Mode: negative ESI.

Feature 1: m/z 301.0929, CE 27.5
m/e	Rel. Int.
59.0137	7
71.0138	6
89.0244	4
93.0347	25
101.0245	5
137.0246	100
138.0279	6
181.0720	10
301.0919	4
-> C13H17O8-; most likely C13H18O8 as [M-H]-. No structure assigned.
Chance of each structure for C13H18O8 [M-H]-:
Cc1ccc(OC2OC(CO)C(O)C(O)C2O)c(O)c1O (0.11)
other (0.89)
Peak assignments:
301.0919 = C13H17O8- precursor
181.0720 = C6H13O6-
137.0246 = C7H5O3-
101.0245 = C4H5O3-
93.0347 = C6H5O-
89.0244 = C3H5O3-
71.0138 = C3H3O2-
59.0137 = C2H3O2-

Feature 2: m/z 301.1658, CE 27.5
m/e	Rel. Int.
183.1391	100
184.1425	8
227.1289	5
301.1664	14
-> C15H25O6-; most likely C15H26O6 as [M-H]-. No structure assigned.
Peak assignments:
301.1664 = C15H25O6- precursor
227.1289 = C12H19O4-
183.1391 = C11H19O2-

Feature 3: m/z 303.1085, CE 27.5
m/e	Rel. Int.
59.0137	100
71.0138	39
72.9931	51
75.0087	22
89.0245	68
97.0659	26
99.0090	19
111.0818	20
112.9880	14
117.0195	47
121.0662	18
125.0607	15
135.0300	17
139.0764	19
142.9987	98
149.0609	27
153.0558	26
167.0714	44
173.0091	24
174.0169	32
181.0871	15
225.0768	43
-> Ion formula C13H19O8-; adduct and structure open.
Peak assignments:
225.0768 = C11H13O5-
181.0871 = C10H13O3-
174.0169 = C6H6O6-•
173.0091 = C6H5O6-
167.0714 = C9H11O3-
153.0558 = C8H9O3-
149.0609 = C9H9O2-
142.9987 = C5H3O5-
139.0764 = C8H11O2-
135.0300 = C4H7O5-
125.0607 = C7H9O2-
121.0662 = C8H9O-
117.0195 = C4H5O4-
112.9880 = C4HO4-
111.0818 = C7H11O-
99.0090 = C4H3O3-
97.0659 = C6H9O-
89.0245 = C3H5O3-
75.0087 = C2H3O3-
72.9931 = C2HO3-
71.0138 = C3H3O2-
59.0137 = C2H3O2-

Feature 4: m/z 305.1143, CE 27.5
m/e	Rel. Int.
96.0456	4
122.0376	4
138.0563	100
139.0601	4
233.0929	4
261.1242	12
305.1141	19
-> C15H17N2O5-; most likely C15H18N2O5 as [M-H]-. No structure assigned.
Peak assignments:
305.1141 = C15H17N2O5- precursor
261.1242 = C14H17N2O3-
233.0929 = C12H13N2O3-
138.0563 = C7H8NO2-
96.0456 = C5H6NO-

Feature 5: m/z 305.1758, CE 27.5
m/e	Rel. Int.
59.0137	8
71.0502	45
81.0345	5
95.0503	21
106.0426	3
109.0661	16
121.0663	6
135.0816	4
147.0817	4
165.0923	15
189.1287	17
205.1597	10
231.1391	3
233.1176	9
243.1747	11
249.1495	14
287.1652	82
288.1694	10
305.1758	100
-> C18H25O4-; most likely C18H26O4 as [M-H]-. No structure assigned.
Chance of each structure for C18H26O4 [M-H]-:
CCC(O)C=CC1C(=O)C=CC1CC=CCCCCC(=O)O (0.09)
CCC(=O)C=CC1=C(CCCCCCCC(=O)O)C(=O)CC1 (in silico) (0.05)
other (0.86)
Peak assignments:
305.1758 = C18H25O4- precursor
287.1652 = C18H23O3-
249.1495 = C15H21O3-
243.1747 = C17H23O-
233.1176 = C14H17O3-
231.1391 = C15H19O2-
205.1597 = C14H21O-
189.1287 = C13H17O-
165.0923 = C10H13O2-
147.0817 = C10H11O-
135.0816 = C9H11O-
121.0663 = C8H9O-
109.0661 = C7H9O-
95.0503 = C6H7O-
81.0345 = C5H5O-
71.0502 = C4H7O-
59.0137 = C2H3O2-

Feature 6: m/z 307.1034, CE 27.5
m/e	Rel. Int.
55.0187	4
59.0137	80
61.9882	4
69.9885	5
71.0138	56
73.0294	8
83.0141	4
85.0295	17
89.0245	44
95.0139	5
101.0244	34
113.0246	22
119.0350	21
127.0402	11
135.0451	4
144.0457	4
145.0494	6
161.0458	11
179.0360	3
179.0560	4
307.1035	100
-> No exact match. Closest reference: Trehalose, OCC1OC(OC2OC(CO)C(O)C(O)C2O)C(O)C(O)C1O ([M-H]- 341.1089), shifted by -34.0055 (-H2O2). Ion C12H19O9-, neutral C12H20O9. Likely change: H2O2 fewer. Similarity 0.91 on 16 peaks.
Peak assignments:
307.1035 = C12H19O9- precursor
179.0560 = C6H11O6-
161.0458 = C6H9O5-
127.0402 = C6H7O3-
119.0350 = C4H7O4-
113.0246 = C5H5O3-
101.0244 = C4H5O3-
95.0139 = C5H3O2-
89.0245 = C3H5O3-
85.0295 = C4H5O2-
83.0141 = C4H3O2-
73.0294 = C3H5O2-
71.0138 = C3H3O2-
59.0137 = C2H3O2-
55.0187 = C3H3O-

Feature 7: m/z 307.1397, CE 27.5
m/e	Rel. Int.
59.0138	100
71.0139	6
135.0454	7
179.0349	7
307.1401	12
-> C13H23O8-; most likely C13H24O8 as [M-H]-. No structure assigned.
Peak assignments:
307.1401 = C13H23O8- precursor
135.0454 = C8H7O2-
71.0139 = C3H3O2-
59.0138 = C2H3O2-

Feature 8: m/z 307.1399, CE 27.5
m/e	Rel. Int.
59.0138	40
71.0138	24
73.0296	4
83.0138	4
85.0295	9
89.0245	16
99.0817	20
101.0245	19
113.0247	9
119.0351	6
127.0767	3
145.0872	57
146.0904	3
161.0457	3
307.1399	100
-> C13H23O8-; most likely C13H24O8 as [M-H]-. No structure assigned. Class: Fatty Acyls.
Peak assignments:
307.1399 = C13H23O8- precursor
161.0457 = C6H9O5-
145.0872 = C7H13O3-
127.0767 = C7H11O2-
119.0351 = C4H7O4-
113.0247 = C5H5O3-
101.0245 = C4H5O3-
99.0817 = C6H11O-
89.0245 = C3H5O3-
85.0295 = C4H5O2-
83.0138 = C4H3O2-
73.0296 = C3H5O2-
71.0138 = C3H3O2-
59.0138 = C2H3O2-

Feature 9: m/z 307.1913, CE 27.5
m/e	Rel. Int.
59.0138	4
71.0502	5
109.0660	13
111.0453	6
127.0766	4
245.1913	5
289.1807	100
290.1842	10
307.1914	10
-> Ion formula C18H27O4-; adduct and structure open.
Peak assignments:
307.1914 = C18H27O4- precursor
289.1807 = C18H25O3-
245.1913 = C17H25O-
127.0766 = C7H11O2-
111.0453 = C6H7O2-
109.0660 = C7H9O-
71.0502 = C4H7O-
59.0138 = C2H3O2-

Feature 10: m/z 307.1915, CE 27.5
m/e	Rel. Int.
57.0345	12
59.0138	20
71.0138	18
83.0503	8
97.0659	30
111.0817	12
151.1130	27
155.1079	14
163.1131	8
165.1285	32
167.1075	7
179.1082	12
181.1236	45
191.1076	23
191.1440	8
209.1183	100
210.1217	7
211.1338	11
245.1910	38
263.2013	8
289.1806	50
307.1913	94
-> Ion formula C18H27O4-; adduct and structure open.
Peak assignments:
307.1913 = C18H27O4- precursor
289.1806 = C18H25O3-
263.2013 = C17H27O2-
245.1910 = C17H25O-
211.1338 = C12H19O3-
209.1183 = C12H17O3-
191.1440 = C13H19O-
191.1076 = C12H15O2-
181.1236 = C11H17O2-
179.1082 = C11H15O2-
167.1075 = C10H15O2-
165.1285 = C11H17O-
163.1131 = C11H15O-
155.1079 = C9H15O2-
151.1130 = C10H15O-
111.0817 = C7H11O-
97.0659 = C6H9O-
83.0503 = C5H7O-
71.0138 = C3H3O2-
59.0138 = C2H3O2-
57.0345 = C3H5O-

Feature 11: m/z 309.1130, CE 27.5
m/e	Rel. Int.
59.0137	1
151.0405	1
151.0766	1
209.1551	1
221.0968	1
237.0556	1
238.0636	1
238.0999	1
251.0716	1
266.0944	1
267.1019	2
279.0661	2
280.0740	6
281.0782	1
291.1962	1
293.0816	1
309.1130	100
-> C19H17O4-; most likely C19H18O4 as [M-H]-. No structure assigned.
Peak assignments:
309.1130 = C19H17O4- precursor
293.0816 = C18H13O4-
280.0740 = C17H12O4-•
279.0661 = C17H11O4-
267.1019 = C17H15O3-
266.0944 = C17H14O3-•
251.0716 = C16H11O3-
237.0556 = C15H9O3-
221.0968 = C16H13O-
151.0766 = C9H11O2-
151.0405 = C8H7O3-
59.0137 = C2H3O2-

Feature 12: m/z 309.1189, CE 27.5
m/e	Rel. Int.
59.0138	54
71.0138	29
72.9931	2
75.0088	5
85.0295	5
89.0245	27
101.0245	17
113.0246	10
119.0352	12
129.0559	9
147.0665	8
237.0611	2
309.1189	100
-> Level 3: related to the [M-H]- ion of Trehalose, OCC1OC(OC2OC(CO)C(O)C(O)C2O)C(O)C(O)C1O, with -O2 (-31.9898 Da). Likely C12H22O9, observed as [M-H]-. Probably two oxygens fewer; the site is not known.
Peak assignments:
309.1189 = C12H21O9- precursor
147.0665 = C6H11O4-
129.0559 = C6H9O3-
119.0352 = C4H7O4-
113.0246 = C5H5O3-
101.0245 = C4H5O3-
89.0245 = C3H5O3-
85.0295 = C4H5O2-
72.9931 = C2HO3-
71.0138 = C3H3O2-
59.0138 = C2H3O2-

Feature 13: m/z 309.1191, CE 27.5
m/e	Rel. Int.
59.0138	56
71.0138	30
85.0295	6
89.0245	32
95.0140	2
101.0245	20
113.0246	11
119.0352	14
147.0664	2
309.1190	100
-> C12H21O9-; most likely C12H22O9 as [M-H]-. No structure assigned.
Peak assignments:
309.1190 = C12H21O9- precursor
147.0664 = C6H11O4-
119.0352 = C4H7O4-
113.0246 = C5H5O3-
101.0245 = C4H5O3-
95.0140 = C5H3O2-
89.0245 = C3H5O3-
85.0295 = C4H5O2-
71.0138 = C3H3O2-
59.0138 = C2H3O2-

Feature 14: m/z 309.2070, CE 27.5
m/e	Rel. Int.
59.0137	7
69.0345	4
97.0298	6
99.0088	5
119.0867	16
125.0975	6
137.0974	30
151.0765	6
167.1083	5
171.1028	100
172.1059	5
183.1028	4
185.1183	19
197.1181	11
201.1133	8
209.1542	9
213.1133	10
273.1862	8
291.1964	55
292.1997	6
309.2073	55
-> Ion formula C18H29O4-; adduct and structure open. Class: Fatty Acyls.
Peak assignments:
309.2073 = C18H29O4- precursor
291.1964 = C18H27O3-
273.1862 = C18H25O2-
213.1133 = C11H17O4-
209.1542 = C13H21O2-
201.1133 = C10H17O4-
197.1181 = C11H17O3-
185.1183 = C10H17O3-
183.1028 = C10H15O3-
171.1028 = C9H15O3-
167.1083 = C10H15O2-
151.0765 = C9H11O2-
137.0974 = C9H13O-
125.0975 = C8H13O-
119.0867 = C9H11-
99.0088 = C4H3O3-
97.0298 = C5H5O2-
69.0345 = C4H5O-
59.0137 = C2H3O2-

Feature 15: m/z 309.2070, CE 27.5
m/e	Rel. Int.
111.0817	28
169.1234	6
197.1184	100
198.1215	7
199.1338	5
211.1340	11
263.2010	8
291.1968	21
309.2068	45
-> Ion formula C18H29O4-; adduct and structure open.
Peak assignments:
309.2068 = C18H29O4- precursor
291.1968 = C18H27O3-
263.2010 = C17H27O2-
211.1340 = C12H19O3-
199.1338 = C11H19O3-
197.1184 = C11H17O3-
169.1234 = C10H17O2-
111.0817 = C7H11O-

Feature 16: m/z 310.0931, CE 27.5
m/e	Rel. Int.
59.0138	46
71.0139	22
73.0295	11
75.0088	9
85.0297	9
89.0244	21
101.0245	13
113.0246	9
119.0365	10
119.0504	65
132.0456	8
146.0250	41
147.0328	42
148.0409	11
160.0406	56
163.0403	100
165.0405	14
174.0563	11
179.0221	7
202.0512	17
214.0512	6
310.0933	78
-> C14H16NO7-; most likely C14H17NO7 as [M-H]-. No structure assigned.
Peak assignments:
310.0933 = C14H16NO7- precursor
214.0512 = C12H8NO3-
202.0512 = C11H8NO3-
174.0563 = C10H8NO2-
165.0405 = C5H9O6-
163.0403 = C9H7O3-
160.0406 = C9H6NO2-
148.0409 = C8H6NO2-
147.0328 = C8H5NO2-•
132.0456 = C8H6NO-
119.0504 = C8H7O-
113.0246 = C5H5O3-
101.0245 = C4H5O3-
89.0244 = C3H5O3-
85.0297 = C4H5O2-
75.0088 = C2H3O3-
73.0295 = C3H5O2-
71.0139 = C3H3O2-
59.0138 = C2H3O2-

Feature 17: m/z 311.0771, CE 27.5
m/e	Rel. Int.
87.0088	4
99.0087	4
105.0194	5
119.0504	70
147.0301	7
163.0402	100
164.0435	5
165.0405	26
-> C14H15O8-; most likely C14H16O8 as [M-H]-. No structure assigned.
Peak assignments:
165.0405 = C5H9O6-
163.0402 = C9H7O3-
147.0301 = C5H7O5-
119.0504 = C8H7O-
105.0194 = C3H5O4-
99.0087 = C4H3O3-
87.0088 = C3H3O3-

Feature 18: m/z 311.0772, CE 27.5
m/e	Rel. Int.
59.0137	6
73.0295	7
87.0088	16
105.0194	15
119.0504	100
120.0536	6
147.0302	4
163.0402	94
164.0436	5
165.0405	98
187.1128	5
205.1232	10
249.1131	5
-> C14H15O8-; most likely C14H16O8 as [M-H]-. No structure assigned.
Peak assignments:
165.0405 = C5H9O6-
163.0402 = C9H7O3-
147.0302 = C5H7O5-
119.0504 = C8H7O-
105.0194 = C3H5O4-
87.0088 = C3H3O3-
73.0295 = C3H5O2-
59.0137 = C2H3O2-

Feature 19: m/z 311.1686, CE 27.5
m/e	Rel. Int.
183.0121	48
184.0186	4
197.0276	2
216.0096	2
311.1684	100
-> C17H27O3S-; most likely C17H28O3S as [M-H]-. No structure assigned. Class: Benzene and substituted derivatives.
Chance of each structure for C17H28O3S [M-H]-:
4-undecan-3-ylbenzenesulfonic acid, CCCCCCCCC(CC)c1ccc(S(=O)(=O)O)cc1 (0.13)
4-undecan-6-ylbenzenesulfonic acid, CCCCCC(CCCCC)c1ccc(S(=O)(=O)O)cc1 (0.11)
C11-LAS, CCCCCCC(CCCC)c1ccc(S(=O)(=O)O)cc1 (0.07)
4-undecan-2-ylbenzenesulfonic acid, CCCCCCCCCC(C)c1ccc(S(=O)(=O)O)cc1 (0.07)
other (0.62)
Peak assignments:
311.1684 = C17H27O3S- precursor
197.0276 = C9H9O3S-
183.0121 = C8H7O3S-

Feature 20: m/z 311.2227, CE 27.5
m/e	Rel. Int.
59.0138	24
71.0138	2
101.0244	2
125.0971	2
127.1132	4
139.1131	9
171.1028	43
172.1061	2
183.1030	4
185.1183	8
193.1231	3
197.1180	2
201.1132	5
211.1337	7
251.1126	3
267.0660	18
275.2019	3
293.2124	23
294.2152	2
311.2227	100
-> Ion formula C18H31O4-; adduct and structure open.
Peak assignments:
311.2227 = C18H31O4- precursor
293.2124 = C18H29O3-
275.2019 = C18H27O2-
211.1337 = C12H19O3-
201.1132 = C10H17O4-
197.1180 = C11H17O3-
193.1231 = C12H17O2-
185.1183 = C10H17O3-
183.1030 = C10H15O3-
171.1028 = C9H15O3-
139.1131 = C9H15O-
127.1132 = C8H15O-
125.0971 = C8H13O-
101.0244 = C4H5O3-
71.0138 = C3H3O2-
59.0138 = C2H3O2-

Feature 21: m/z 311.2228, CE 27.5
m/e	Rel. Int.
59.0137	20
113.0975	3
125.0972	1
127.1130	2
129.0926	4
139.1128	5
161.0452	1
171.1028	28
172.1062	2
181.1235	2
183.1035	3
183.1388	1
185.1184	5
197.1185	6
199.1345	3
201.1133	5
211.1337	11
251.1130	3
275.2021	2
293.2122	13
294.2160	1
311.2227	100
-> C18H31O4-; most likely C18H32O4 as [M-H]-. No structure assigned.
Chance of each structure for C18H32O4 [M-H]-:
CCCCCC1OC1CC1OC1CCCCCCCC(=O)O (0.16)
other (0.84)
Peak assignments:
311.2227 = C18H31O4- precursor
293.2122 = C18H29O3-
275.2021 = C18H27O2-
211.1337 = C12H19O3-
201.1133 = C10H17O4-
199.1345 = C11H19O3-
197.1185 = C11H17O3-
185.1184 = C10H17O3-
183.1388 = C11H19O2-
183.1035 = C10H15O3-
181.1235 = C11H17O2-
171.1028 = C9H15O3-
139.1128 = C9H15O-
129.0926 = C7H13O2-
127.1130 = C8H15O-
125.0972 = C8H13O-
113.0975 = C7H13O-
59.0137 = C2H3O2-

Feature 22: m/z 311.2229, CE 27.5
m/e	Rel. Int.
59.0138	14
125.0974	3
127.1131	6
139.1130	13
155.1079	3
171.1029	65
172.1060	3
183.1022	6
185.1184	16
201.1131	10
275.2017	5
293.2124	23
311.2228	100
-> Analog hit: FA 18:2;O | [M-H]- | delta +15.9949 | +O. Formula C18H32O4, [M-H]-. The scaffold is a hypothesis. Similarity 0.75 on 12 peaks.
Peak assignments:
311.2228 = C18H31O4- precursor
293.2124 = C18H29O3-
275.2017 = C18H27O2-
201.1131 = C10H17O4-
185.1184 = C10H17O3-
183.1022 = C10H15O3-
171.1029 = C9H15O3-
155.1079 = C9H15O2-
139.1130 = C9H15O-
127.1131 = C8H15O-
125.0974 = C8H13O-

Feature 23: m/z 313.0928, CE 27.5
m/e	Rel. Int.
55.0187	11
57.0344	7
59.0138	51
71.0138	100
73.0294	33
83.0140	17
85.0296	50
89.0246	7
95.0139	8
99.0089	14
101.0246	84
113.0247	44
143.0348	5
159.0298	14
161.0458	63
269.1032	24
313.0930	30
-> C14H17O8-; most likely C14H18O8 as [M-H]-. No structure assigned.
Chance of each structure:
Mandelic acid O-Glucopyranoside, O=C(O)C(OC1OC(CO)C(O)C(O)C1O)c1ccccc1 as [M-H]- (0.48)
O=C(O)Cc1ccc(OC2OC(CO)C(O)C(O)C2O)cc1 as [M-H]- (0.04)
OCC1OC2OC(c3ccccc3)OC2C(O)C1O as [M+HCOO]- (0.03)
other (0.45)
Peak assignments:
313.0930 = C14H17O8- precursor
269.1032 = C13H17O6-
161.0458 = C6H9O5-
159.0298 = C6H7O5-
143.0348 = C6H7O4-
113.0247 = C5H5O3-
101.0246 = C4H5O3-
99.0089 = C4H3O3-
95.0139 = C5H3O2-
89.0246 = C3H5O3-
85.0296 = C4H5O2-
83.0140 = C4H3O2-
73.0294 = C3H5O2-
71.0138 = C3H3O2-
59.0138 = C2H3O2-
57.0344 = C3H5O-
55.0187 = C3H3O-

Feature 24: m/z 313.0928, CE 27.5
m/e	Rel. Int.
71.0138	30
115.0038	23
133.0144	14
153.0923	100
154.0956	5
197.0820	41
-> Ion formula C14H17O8-; adduct and structure open.
Peak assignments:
197.0820 = C10H13O4-
153.0923 = C9H13O2-
133.0144 = C4H5O5-
115.0038 = C4H3O4-
71.0138 = C3H3O2-

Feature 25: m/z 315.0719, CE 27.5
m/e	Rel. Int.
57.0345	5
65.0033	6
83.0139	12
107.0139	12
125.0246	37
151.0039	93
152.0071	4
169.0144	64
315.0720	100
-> C13H15O9-; most likely C13H16O9 as [M-H]-. No structure assigned.
Peak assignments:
315.0720 = C13H15O9- precursor
169.0144 = C7H5O5-
125.0246 = C6H5O3-
83.0139 = C4H3O2-
65.0033 = C4HO-
57.0345 = C3H5O-
